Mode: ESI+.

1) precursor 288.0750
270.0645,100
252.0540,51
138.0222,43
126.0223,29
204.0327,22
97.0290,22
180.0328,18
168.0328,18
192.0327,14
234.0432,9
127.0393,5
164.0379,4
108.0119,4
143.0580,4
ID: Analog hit: a known compound | O=S(=O)(O)CCNCC(O)C(O)C(O)CO | [M+H]+ | delta +27.9949 | +CO. Formula C8H17NO8S, [M+H]+. Treat the relationship as a lead only. Eluted at 0.6 min.
Annotated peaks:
  97.0290: C5H5O2+
  108.0119: C2H6NO2S+
  126.0223: C2H8NO3S+
  127.0393: C6H7O3+
  138.0222: C3H8NO3S+
  164.0379: C5H10NO3S+
  168.0328: C4H10NO4S+
  180.0328: C5H10NO4S+
  192.0327: C6H10NO4S+ loss of C2H8O4
  204.0327: C7H10NO4S+ loss of CH8O4
  234.0432: C8H12NO5S+ loss of 3 H2O
  252.0540: C8H14NO6S+ loss of 2 H2O
  270.0645: C8H16NO7S+ loss of H2O

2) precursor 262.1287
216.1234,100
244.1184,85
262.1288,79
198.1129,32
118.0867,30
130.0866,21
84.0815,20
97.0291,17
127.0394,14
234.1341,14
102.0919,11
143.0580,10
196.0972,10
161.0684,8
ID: Ion formula C11H20NO6+; adduct and structure open. Estimated probability 1.00. Eluted at 0.7 min.
Annotated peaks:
  84.0815: C5H10N+
  97.0291: C5H5O2+
  102.0919: C5H12NO+
  118.0867: C5H12NO2+
  127.0394: C6H7O3+
  130.0866: C6H12NO2+
  196.0972: C10H14NO3+ loss of CH6O3
  198.1129: C10H16NO3+ loss of CH2O2 + H2O
  216.1234: C10H18NO4+ loss of CH2O2
  234.1341: C10H20NO5+ loss of CO
  244.1184: C11H18NO5+ loss of H2O
  262.1288: C11H20NO6+ (precursor)

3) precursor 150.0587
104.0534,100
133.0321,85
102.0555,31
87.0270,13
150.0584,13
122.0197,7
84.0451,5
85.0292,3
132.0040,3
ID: Ion formula C5H12NO2S+; adduct and structure open. Estimated probability 1.00. Eluted at 0.7 min.
Annotated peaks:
  84.0451: C4H6NO+ loss of CH6OS
  87.0270: C4H7S+ loss of CH5NO2
  102.0555: C4H8NO2+ loss of CH4S
  104.0534: C4H10NS+ loss of CH2O2
  133.0321: C5H9O2S+ loss of NH3
  150.0584: C5H12NO2S+ (precursor)

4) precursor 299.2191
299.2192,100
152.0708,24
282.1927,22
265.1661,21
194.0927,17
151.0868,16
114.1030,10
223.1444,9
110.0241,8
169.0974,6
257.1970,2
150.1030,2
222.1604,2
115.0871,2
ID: Likely formula C13H26N6O2 ([M+H]+, ion C13H27N6O2+). Class: Carboxylic acids and derivatives. Estimated probability 0.97. Eluted at 0.8 min.
Structure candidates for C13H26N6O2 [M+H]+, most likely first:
  N=C(N)NCCCCNC(=O)C=CC(=O)NCCCCN (in silico): 22%
  none of these: 78%
Annotated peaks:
  110.0241: C5H4NO2+
  114.1030: C5H12N3+
  115.0871: C5H11N2O+
  150.1030: C8H12N3+
  151.0868: C8H11N2O+
  152.0708: C8H10NO2+
  169.0974: C8H13N2O2+
  222.1604: C12H20N3O+ loss of CH7N3O
  282.1927: C13H24N5O2+ loss of NH3
  299.2192: C13H27N6O2+ (precursor)

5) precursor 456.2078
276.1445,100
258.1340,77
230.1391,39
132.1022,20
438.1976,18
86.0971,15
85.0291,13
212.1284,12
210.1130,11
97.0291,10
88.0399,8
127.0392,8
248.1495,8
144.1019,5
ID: Ion formula C18H34NO12+; adduct and structure open. Estimated probability 1.00. Eluted at 0.8 min.
Annotated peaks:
  85.0291: C4H5O2+
  86.0971: C5H12N+
  88.0399: C3H6NO2+
  97.0291: C5H5O2+
  127.0392: C6H7O3+
  132.1022: C6H14NO2+
  144.1019: C7H14NO2+
  210.1130: C11H16NO3+
  212.1284: C11H18NO3+
  230.1391: C11H20NO4+
  248.1495: C11H22NO5+
  258.1340: C12H20NO5+
  276.1445: C12H22NO6+
  438.1976: C18H32NO11+ loss of H2O

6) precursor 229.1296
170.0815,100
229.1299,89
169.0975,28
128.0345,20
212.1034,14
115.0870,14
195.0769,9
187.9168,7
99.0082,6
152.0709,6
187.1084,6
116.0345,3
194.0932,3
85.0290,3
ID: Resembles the [M+H]+ spectrum of a known compound (C=CC(=O)NCCCCN=C(N)N, m/z 185.1397); the precursor differs by +CO2. Ion C9H17N4O3+, neutral C9H16N4O3. Reads as a carboxyl group added. The link is tentative. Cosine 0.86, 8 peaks. Eluted at 0.8 min.
Annotated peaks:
  99.0082: C4H3O3+
  115.0870: C5H11N2O+
  128.0345: C5H6NO3+
  169.0975: C8H13N2O2+ loss of CH4N2O
  170.0815: C8H12NO3+ loss of CH5N3
  187.1084: C8H15N2O3+ loss of CH2N2
  212.1034: C9H14N3O3+ loss of NH3
  229.1299: C9H17N4O3+ (precursor)

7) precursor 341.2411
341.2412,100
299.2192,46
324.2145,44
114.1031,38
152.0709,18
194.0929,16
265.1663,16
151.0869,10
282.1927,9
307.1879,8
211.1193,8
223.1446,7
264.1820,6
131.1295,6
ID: Likely formula C14H28N8O2 ([M+H]+, ion C14H29N8O2+). Estimated probability 0.98. Eluted at 0.9 min.
Annotated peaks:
  114.1031: C5H12N3+
  131.1295: C5H15N4+
  151.0869: C8H11N2O+
  152.0709: C8H10NO2+
  194.0929: C9H12N3O2+
  211.1193: C9H15N4O2+
  264.1820: C11H20N8+•
  299.2192: C13H27N6O2+ loss of CH2N2
  324.2145: C14H26N7O2+ loss of NH3
  341.2412: C14H29N8O2+ (precursor)

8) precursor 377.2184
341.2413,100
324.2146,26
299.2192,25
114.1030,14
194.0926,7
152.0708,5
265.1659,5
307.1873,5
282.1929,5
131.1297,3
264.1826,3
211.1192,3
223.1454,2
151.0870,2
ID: Unknown. Eluted at 0.9 min.

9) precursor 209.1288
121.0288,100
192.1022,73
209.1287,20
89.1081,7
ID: Ion formula C11H17N2O2+; adduct and structure open. Estimated probability 1.00. Eluted at 0.9 min.
Annotated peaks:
  89.1081: C4H13N2+
  121.0288: C7H5O2+ loss of C4H12N2
  192.1022: C11H14NO2+ loss of NH3
  209.1287: C11H17N2O2+ (precursor)

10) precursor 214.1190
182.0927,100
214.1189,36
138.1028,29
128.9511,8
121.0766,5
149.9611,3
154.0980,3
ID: Likely formula C9H15N3O3 ([M+H]+, ion C9H16N3O3+). Class: Carboxylic acids and derivatives. Estimated probability 0.82. Eluted at 1.0 min.
Annotated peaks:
  121.0766: C7H9N2+ loss of C2H7NO3
  138.1028: C7H12N3+ loss of C2H4O3
  182.0927: C8H12N3O2+ loss of CH4O
  214.1189: C9H16N3O3+ (precursor)

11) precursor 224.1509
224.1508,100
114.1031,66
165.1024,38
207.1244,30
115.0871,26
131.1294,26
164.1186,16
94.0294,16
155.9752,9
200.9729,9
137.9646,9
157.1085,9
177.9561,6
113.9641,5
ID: Likely formula C10H17N5O ([M+H]+, ion C10H18N5O+). Estimated probability 0.99. Eluted at 1.4 min.
Structure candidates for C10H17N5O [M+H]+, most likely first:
  N=C(N)NCCCCNC(=O)c1ccc[nH]1 (in silico): 19%
  none of these: 81%
Annotated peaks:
  94.0294: C5H4NO+
  114.1031: C5H12N3+
  115.0871: C5H11N2O+
  131.1294: C5H15N4+ loss of C5H3NO
  157.1085: C6H13N4O+ loss of C4H5N
  164.1186: C9H14N3+ loss of CH4N2O
  165.1024: C9H13N2O+ loss of CH5N3
  207.1244: C10H15N4O+ loss of NH3
  224.1508: C10H18N5O+ (precursor)

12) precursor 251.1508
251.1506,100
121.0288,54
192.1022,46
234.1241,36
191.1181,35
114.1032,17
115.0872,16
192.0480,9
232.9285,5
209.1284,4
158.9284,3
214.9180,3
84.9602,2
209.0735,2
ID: Likely formula C12H18N4O2 ([M+H]+, ion C12H19N4O2+). Estimated probability 0.97. Eluted at 1.6 min.
Structure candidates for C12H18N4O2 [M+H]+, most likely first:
  N-[4-(diaminomethylideneamino)butyl]-4-hydroxybenzamide, NC(N)=NCCCCNC(=O)c1ccc(O)cc1: 21%
  none of these: 79%
Annotated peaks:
  114.1032: C5H12N3+
  115.0872: C5H11N2O+
  121.0288: C7H5O2+
  191.1181: C11H15N2O+ loss of CH4N2O
  192.1022: C11H14NO2+ loss of CH5N3
  209.1284: C11H17N2O2+ loss of CH2N2
  234.1241: C12H16N3O2+ loss of NH3
  251.1506: C12H19N4O2+ (precursor)

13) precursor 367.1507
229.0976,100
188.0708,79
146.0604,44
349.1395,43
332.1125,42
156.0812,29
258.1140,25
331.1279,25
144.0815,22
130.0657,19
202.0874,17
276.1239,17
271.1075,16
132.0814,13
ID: Level 3: C17H22N2O7 | [M+H]+ | 1-beta-D-Glucopyranosyl-L-tryptophan or isomer | NC(Cc1cn(C2OC(CO)C(O)C(O)C2O)c2ccccc12)C(=O)O. (Nucleosides, nucleotides, and analogues / Nucleoside and nucleotide analogues). Eluted at 2.1 min.
Annotated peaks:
  130.0657: C9H8N+
  132.0814: C9H10N+
  144.0815: C10H10N+
  146.0604: C9H8NO+
  156.0812: C11H10N+
  188.0708: C11H10NO2+
  202.0874: C12H12NO2+
  229.0976: C13H13N2O2+
  258.1140: C15H16NO3+
  276.1239: C15H18NO4+ loss of C2H5NO3

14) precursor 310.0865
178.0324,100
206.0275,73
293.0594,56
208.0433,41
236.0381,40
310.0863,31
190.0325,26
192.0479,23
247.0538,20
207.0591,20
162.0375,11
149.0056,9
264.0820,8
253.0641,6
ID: Likely formula C13H15N3O4S ([M+H]+, ion C13H16N3O4S+). Class: Carboxylic acids and derivatives. Estimated probability 0.91. Eluted at 2.7 min.
Structure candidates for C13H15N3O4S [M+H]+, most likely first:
  NC(Cc1cc(O)c2c(c1)SCC=N2)C(=O)NCC(=O)O (in silico): 12%
  CNC(=O)C1=Nc2c(O)cc(CC(N)C(=O)O)cc2SC1 (in silico): 5%
  none of these: 83%
Annotated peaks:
  149.0056: C8H5OS+
  162.0375: C9H8NS+
  178.0324: C9H8NOS+
  190.0325: C10H8NOS+
  192.0479: C10H10NOS+
  206.0275: C10H8NO2S+
  207.0591: C10H11N2OS+
  208.0433: C10H10NO2S+
  236.0381: C11H10NO3S+ loss of C2H6N2O
  247.0538: C12H11N2O2S+ loss of CH5NO2
  264.0820: C12H14N3O2S+ loss of CH2O2
  293.0594: C13H13N2O4S+ loss of NH3
  310.0863: C13H16N3O4S+ (precursor)

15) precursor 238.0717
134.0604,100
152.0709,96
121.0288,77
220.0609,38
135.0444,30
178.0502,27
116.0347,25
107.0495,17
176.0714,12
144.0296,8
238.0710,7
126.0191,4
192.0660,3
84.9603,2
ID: Likely formula C11H11NO5 ([M+H]+, ion C11H12NO5+). Class: Organooxygen compounds. Estimated probability 0.95. Eluted at 2.7 min.
Structure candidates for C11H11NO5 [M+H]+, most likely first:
  O=C(O)CC(=O)NCC(=O)c1ccc(O)cc1 (in silico): 17%
  none of these: 83%
Annotated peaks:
  107.0495: C7H7O+
  116.0347: C4H6NO3+
  121.0288: C7H5O2+
  134.0604: C8H8NO+
  135.0444: C8H7O2+
  144.0296: C5H6NO4+ loss of C6H6O
  152.0709: C8H10NO2+ loss of C3H2O3
  176.0714: C10H10NO2+ loss of CH2O3
  178.0502: C9H8NO3+ loss of C2H4O2
  220.0609: C11H10NO4+ loss of H2O
  238.0710: C11H12NO5+ (precursor)

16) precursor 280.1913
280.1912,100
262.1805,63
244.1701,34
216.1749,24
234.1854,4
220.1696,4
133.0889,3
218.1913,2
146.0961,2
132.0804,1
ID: Likely formula C16H25NO3 ([M+H]+, ion C16H26NO3+). Estimated probability 0.76. Eluted at 2.8 min.
Structure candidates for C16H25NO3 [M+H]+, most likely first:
  11-(5-formyl-1H-pyrrol-2-yl)undecanoic acid, O=Cc1ccc(CCCCCCCCCCC(=O)O)[nH]1: 41%
  none of these: 59%
Annotated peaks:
  216.1749: C15H22N+ loss of CH2O2 + H2O
  220.1696: C14H22NO+ loss of C2H4O2
  234.1854: C15H24NO+ loss of CH2O2
  244.1701: C16H22NO+ loss of 2 H2O
  262.1805: C16H24NO2+ loss of H2O
  280.1912: C16H26NO3+ (precursor)

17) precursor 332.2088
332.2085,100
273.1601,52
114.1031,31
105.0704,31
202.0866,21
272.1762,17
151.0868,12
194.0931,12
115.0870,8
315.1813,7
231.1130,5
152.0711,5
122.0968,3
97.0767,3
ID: Likely formula C17H25N5O2 ([M+H]+, ion C17H26N5O2+). Class: Benzene and substituted derivatives. Estimated probability 0.97. Eluted at 3.1 min.
Structure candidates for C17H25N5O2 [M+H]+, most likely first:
  N=C(N)NCCCCNC(=O)C=CC(=O)NCCc1ccccc1 (in silico): 14%
  none of these: 86%
Annotated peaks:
  97.0767: C5H9N2+
  105.0704: C8H9+
  114.1031: C5H12N3+
  115.0870: C5H11N2O+
  122.0968: C8H12N+
  151.0868: C8H11N2O+
  152.0711: C8H10NO2+
  194.0931: C9H12N3O2+
  202.0866: C12H12NO2+
  231.1130: C13H15N2O2+
  272.1762: C16H22N3O+ loss of CH4N2O
  273.1601: C16H21N2O2+ loss of CH5N3
  332.2085: C17H26N5O2+ (precursor)

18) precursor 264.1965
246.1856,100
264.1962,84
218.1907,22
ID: Likely formula C16H25NO2 ([M+H]+, ion C16H26NO2+). Estimated probability 0.99. Eluted at 3.9 min.
Annotated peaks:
  218.1907: C15H24N+ loss of CH2O2
  246.1856: C16H24NO+ loss of H2O
  264.1962: C16H26NO2+ (precursor)

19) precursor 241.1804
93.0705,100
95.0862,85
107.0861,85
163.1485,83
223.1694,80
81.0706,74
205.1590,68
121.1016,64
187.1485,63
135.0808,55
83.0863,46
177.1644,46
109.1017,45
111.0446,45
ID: Ion formula C14H25O3+; adduct and structure open. Estimated probability 1.00. Eluted at 4.4 min.
Annotated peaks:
  81.0706: C6H9+
  83.0863: C6H11+
  93.0705: C7H9+
  95.0862: C7H11+
  107.0861: C8H11+
  109.1017: C8H13+
  111.0446: C6H7O2+
  121.1016: C9H13+
  163.1485: C12H19+ loss of C2H6O3
  177.1644: C13H21+ loss of CH2O2 + H2O
  187.1485: C14H19+ loss of 3 H2O
  205.1590: C14H21O+ loss of 2 H2O
  223.1694: C14H23O2+ loss of H2O

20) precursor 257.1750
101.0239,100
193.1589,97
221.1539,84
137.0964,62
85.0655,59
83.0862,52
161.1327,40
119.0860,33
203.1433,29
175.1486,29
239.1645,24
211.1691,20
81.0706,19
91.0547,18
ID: Ion formula C14H25O4+; adduct and structure open. Estimated probability 1.00. Eluted at 4.7 min.
Annotated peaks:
  81.0706: C6H9+
  83.0862: C6H11+
  85.0655: C5H9O+
  91.0547: C7H7+
  101.0239: C4H5O3+
  119.0860: C9H11+
  137.0964: C9H13O+
  161.1327: C12H17+ loss of C2H8O4
  175.1486: C13H19+ loss of CH6O4
  193.1589: C13H21O+ loss of CH2O2 + H2O
  203.1433: C14H19O+ loss of 3 H2O
  221.1539: C14H21O2+ loss of 2 H2O
  239.1645: C14H23O3+ loss of H2O

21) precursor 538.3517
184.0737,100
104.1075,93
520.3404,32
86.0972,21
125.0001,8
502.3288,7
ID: Lipid LPC 18:1;O (C26H52NO8P, [M+H]+); chains and positions are not fixed. Estimated probability 0.91. Eluted at 4.8 min.
Annotated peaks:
  86.0972: C5H12N+
  104.1075: C5H14NO+
  125.0001: C2H6O4P+
  184.0737: C5H15NO4P+
  520.3404: C26H51NO7P+ loss of H2O

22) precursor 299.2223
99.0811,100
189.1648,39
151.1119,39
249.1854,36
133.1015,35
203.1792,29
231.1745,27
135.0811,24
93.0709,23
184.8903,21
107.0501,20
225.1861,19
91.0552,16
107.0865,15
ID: Likely formula C17H30O4 ([M+H]+, ion C17H31O4+). Estimated probability 0.82. Eluted at 4.9 min.
Annotated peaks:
  91.0552: C7H7+
  93.0709: C7H9+
  99.0811: C6H11O+
  107.0501: C7H7O+
  107.0865: C8H11+
  133.1015: C10H13+
  135.0811: C9H11O+
  151.1119: C10H15O+
  189.1648: C14H21+
  225.1861: C14H25O2+ loss of C3H6O2
  231.1745: C16H23O+ loss of CH8O3
  249.1854: C16H25O2+ loss of CH6O2

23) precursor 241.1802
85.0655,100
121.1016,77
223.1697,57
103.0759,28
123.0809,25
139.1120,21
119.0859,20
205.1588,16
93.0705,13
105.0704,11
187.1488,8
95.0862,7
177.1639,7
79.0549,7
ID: Ion formula C14H25O3+; adduct and structure open. Estimated probability 1.00. Eluted at 5.2 min.
Annotated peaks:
  79.0549: C6H7+
  85.0655: C5H9O+
  93.0705: C7H9+
  95.0862: C7H11+
  103.0759: C5H11O2+
  105.0704: C8H9+
  119.0859: C9H11+
  121.1016: C9H13+
  123.0809: C8H11O+
  139.1120: C9H15O+
  177.1639: C13H21+ loss of CH2O2 + H2O
  187.1488: C14H19+ loss of 3 H2O
  205.1588: C14H21O+ loss of 2 H2O
  223.1697: C14H23O2+ loss of H2O

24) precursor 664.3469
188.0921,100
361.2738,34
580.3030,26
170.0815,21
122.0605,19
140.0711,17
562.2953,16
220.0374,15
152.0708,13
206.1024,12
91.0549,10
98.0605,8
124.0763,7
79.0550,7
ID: Likely formula C31H54NO12P ([M+H]+, ion C31H55NO12P+). Estimated probability 0.91. Eluted at 5.3 min.
Structure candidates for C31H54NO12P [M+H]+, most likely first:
  CCCCCC=CCC=CCC=CCC=CCCCC(=O)OC(CO)COP(=O)(O)OCCNCC1(O)OCC(O)C(O)C1O (in silico): 14%
  CCCCCC=CCC=CCC=CCC=CCCCC(=O)OCC(O)COP(=O)(O)OCCNCC1(O)OCC(O)C(O)C1O (in silico): 8%
  none of these: 78%
Annotated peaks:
  79.0550: C6H7+
  91.0549: C7H7+
  98.0605: C5H8NO+
  122.0605: C7H8NO+
  124.0763: C7H10NO+
  140.0711: C7H10NO2+
  152.0708: C8H10NO2+
  170.0815: C8H12NO3+
  188.0921: C8H14NO4+
  206.1024: C8H16NO5+
  220.0374: C7H11NO5P+
  562.2953: C30H45NO7P+
  580.3030: C27H49O11P+•

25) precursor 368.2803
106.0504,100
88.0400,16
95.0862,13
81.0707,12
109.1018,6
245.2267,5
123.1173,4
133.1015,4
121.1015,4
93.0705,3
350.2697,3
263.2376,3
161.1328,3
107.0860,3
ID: Ion formula C21H38NO4+; adduct and structure open. Estimated probability 1.00. Eluted at 5.4 min.
Annotated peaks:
  81.0707: C6H9+
  88.0400: C3H6NO2+
  95.0862: C7H11+
  106.0504: C3H8NO3+
  109.1018: C8H13+
  123.1173: C9H15+
  245.2267: C18H29+

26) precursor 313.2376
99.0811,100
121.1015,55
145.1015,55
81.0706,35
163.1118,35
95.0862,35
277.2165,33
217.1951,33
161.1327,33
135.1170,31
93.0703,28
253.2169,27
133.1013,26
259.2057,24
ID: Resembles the [M+H-H2O]+ spectrum of FA 18:2;O3 (m/z 311.2217); the precursor differs by +H2. That gives C18H33O4+. The scaffold is a hypothesis. Eluted at 5.5 min.
Annotated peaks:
  81.0706: C6H9+
  93.0703: C7H9+
  95.0862: C7H11+
  99.0811: C6H11O+
  121.1015: C9H13+
  133.1013: C10H13+
  135.1170: C10H15+
  145.1015: C11H13+
  161.1327: C12H17+
  163.1118: C11H15O+
  277.2165: C18H29O2+ loss of 2 H2O

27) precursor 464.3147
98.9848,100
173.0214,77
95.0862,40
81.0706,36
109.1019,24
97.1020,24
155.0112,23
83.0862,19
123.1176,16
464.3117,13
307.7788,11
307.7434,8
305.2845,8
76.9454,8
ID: Ion formula C23H47NO6P+; adduct and structure open. Estimated probability 1.00. Eluted at 5.6 min.
Annotated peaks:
  81.0706: C6H9+
  83.0862: C6H11+
  95.0862: C7H11+
  97.1020: C7H13+
  98.9848: H4O4P+
  109.1019: C8H13+
  123.1176: C9H15+
  155.0112: C3H8O5P+
  173.0214: C3H10O6P+
  305.2845: C21H37O+
  464.3117: C23H47NO6P+ (precursor)

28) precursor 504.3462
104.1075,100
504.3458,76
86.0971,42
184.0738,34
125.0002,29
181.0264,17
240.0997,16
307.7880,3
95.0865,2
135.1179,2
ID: Likely formula C26H50NO6P ([M+H]+, ion C26H51NO6P+). Class: Glycerophospholipids. Estimated probability 0.93. Eluted at 5.7 min.
Annotated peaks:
  86.0971: C5H12N+
  104.1075: C5H14NO+
  125.0002: C2H6O4P+
  181.0264: C5H10O5P+
  184.0738: C5H15NO4P+
  240.0997: C8H19NO5P+
  504.3458: C26H51NO6P+ (precursor)

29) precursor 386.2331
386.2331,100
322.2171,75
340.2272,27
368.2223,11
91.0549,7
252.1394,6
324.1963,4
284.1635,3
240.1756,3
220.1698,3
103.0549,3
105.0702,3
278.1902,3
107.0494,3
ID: Likely formula C23H31NO4 ([M+H]+, ion C23H32NO4+). Estimated probability 0.95. Eluted at 5.9 min.
Annotated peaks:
  91.0549: C7H7+
  240.1756: C17H22N+
  252.1394: C17H18NO+
  322.2171: C22H28NO+ loss of CH2O2 + H2O
  324.1963: C21H26NO2+ loss of C2H6O2
  368.2223: C23H30NO3+ loss of H2O
  386.2331: C23H32NO4+ (precursor)

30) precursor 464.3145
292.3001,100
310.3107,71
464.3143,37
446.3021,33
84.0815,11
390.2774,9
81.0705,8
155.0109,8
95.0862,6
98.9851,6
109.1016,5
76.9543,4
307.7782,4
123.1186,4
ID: Likely formula C23H46NO6P ([M+H]+, ion C23H47NO6P+). Class: Glycerophospholipids. Estimated probability 0.95. Eluted at 6.1 min.
Structure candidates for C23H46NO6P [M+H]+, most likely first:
  CCCCCC=CCC=CCCCCCCCCNCCOP(=O)(O)OCC(O)CO (in silico): 13%
  none of these: 87%
Annotated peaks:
  81.0705: C6H9+
  84.0815: C5H10N+
  95.0862: C7H11+
  98.9851: H4O4P+
  109.1016: C8H13+
  155.0109: C3H8O5P+
  292.3001: C20H38N+
  390.2774: C20H41NO4P+ loss of C3H6O2
  464.3143: C23H47NO6P+ (precursor)

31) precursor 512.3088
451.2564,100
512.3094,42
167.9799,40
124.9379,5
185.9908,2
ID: Not annotated. Eluted at 6.8 min.

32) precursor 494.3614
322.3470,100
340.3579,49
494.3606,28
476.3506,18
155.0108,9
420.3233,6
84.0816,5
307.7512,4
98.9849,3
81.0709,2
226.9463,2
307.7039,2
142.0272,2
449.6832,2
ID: [M+H]+ of LPE O-20:1, C25H52NO6P; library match, given at the level the spectrum supports. The chain is known only by its carbons and double bonds. Belongs to ether lysophosphatidylethanolamine. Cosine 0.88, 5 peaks. Eluted at 8.0 min.
Annotated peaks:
  84.0816: C5H10N+
  155.0108: C3H8O5P+
  340.3579: C22H46NO+
  494.3606: C25H53NO6P+ (precursor)

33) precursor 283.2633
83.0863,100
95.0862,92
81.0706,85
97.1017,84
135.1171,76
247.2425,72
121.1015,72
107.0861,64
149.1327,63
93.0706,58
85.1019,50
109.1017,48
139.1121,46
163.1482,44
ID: C18H34O2, [M+H]+: FA 18:1 or an isomer (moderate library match). Eluted at 9.3 min.
Annotated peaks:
  81.0706: C6H9+
  83.0863: C6H11+
  85.1019: C6H13+
  93.0706: C7H9+
  95.0862: C7H11+
  97.1017: C7H13+
  107.0861: C8H11+
  109.1017: C8H13+
  121.1015: C9H13+
  135.1171: C10H15+
  139.1121: C9H15O+
  149.1327: C11H17+
  247.2425: C18H31+ loss of 2 H2O

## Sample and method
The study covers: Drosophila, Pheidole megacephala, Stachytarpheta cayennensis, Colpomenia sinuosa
MS platform: Q Exactive
Extract: methanol-water (4:1)
Latitude and longitude as deposited: 21.63 N, 158.05 W
Material: insect
Method: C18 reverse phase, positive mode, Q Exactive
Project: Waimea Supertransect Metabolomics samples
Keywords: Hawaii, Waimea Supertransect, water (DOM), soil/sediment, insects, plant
